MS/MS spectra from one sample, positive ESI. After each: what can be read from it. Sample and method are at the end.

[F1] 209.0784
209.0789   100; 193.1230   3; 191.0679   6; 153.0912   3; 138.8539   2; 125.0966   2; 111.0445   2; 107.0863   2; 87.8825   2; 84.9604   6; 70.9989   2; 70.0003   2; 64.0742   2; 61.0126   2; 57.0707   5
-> Ion formula C9H14NaO4+; adduct and structure open. May be an in-source fragment. Estimated probability 0.91.
Peak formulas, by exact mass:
209.0789: C9H14NaO4+ precursor
191.0679: C9H12NaO3+ loss of H2O
125.0966: C8H13O+ loss of CHNaO3
111.0445: C6H7O2+ loss of C3H7NaO2
107.0863: C8H11+
57.0707: C4H9+

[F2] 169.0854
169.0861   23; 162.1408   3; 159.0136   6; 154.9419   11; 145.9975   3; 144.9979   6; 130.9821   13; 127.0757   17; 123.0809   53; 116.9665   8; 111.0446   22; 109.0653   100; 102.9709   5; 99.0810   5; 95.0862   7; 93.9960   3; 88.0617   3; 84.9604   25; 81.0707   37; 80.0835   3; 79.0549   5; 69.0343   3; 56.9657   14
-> Likely formula C9H12O3 ([M+H]+, ion C9H13O3+). Estimated probability 0.90.
Candidates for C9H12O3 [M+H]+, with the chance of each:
0.18 3-methyl-2-(3-oxobutyl)-2H-furan-5-one, CC(=O)CCC1OC(=O)C=C1C
0.14 3,5-dimethyl-5-(2-oxopropyl)furan-2-one, CC(=O)CC1(C)C=C(C)C(=O)O1
0.07 CC(=O)CCC1=C(C)COC1=O (in silico)
0.03 CC(=O)CC1OC(=O)C(C)=C1C (in silico)
0.58 something else
Peak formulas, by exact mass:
169.0861: C9H13O3+ precursor
127.0757: C7H11O2+ loss of C2H2O
123.0809: C8H11O+ loss of CH2O2
111.0446: C6H7O2+ loss of C3H6O
109.0653: C7H9O+ loss of C2H4O2
99.0810: C6H11O+ loss of C3H2O2
95.0862: C7H11+ loss of C2H2O3
81.0707: C6H9+ loss of C3H4O3
79.0549: C6H7+ loss of C3H6O3

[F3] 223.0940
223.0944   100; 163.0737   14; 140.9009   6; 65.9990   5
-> Ion formula C10H16NaO4+; adduct and structure open. Estimated probability 0.94.
Peak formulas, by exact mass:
223.0944: C10H16NaO4+ precursor
163.0737: C8H12NaO2+ loss of C2H4O2

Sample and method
Instrument: Q Exactive
Preparation in this study: Commercial chemical standards in 96-well plate, positive-mode ESI, Q Exactive Orbitrap LC-MS/MS.
Run type: standard
Method: positive ESI, Q Exactive Orbitrap
Material: CAFFEATE
Title: MSMS-Chooser - GNPS00005
MassIVE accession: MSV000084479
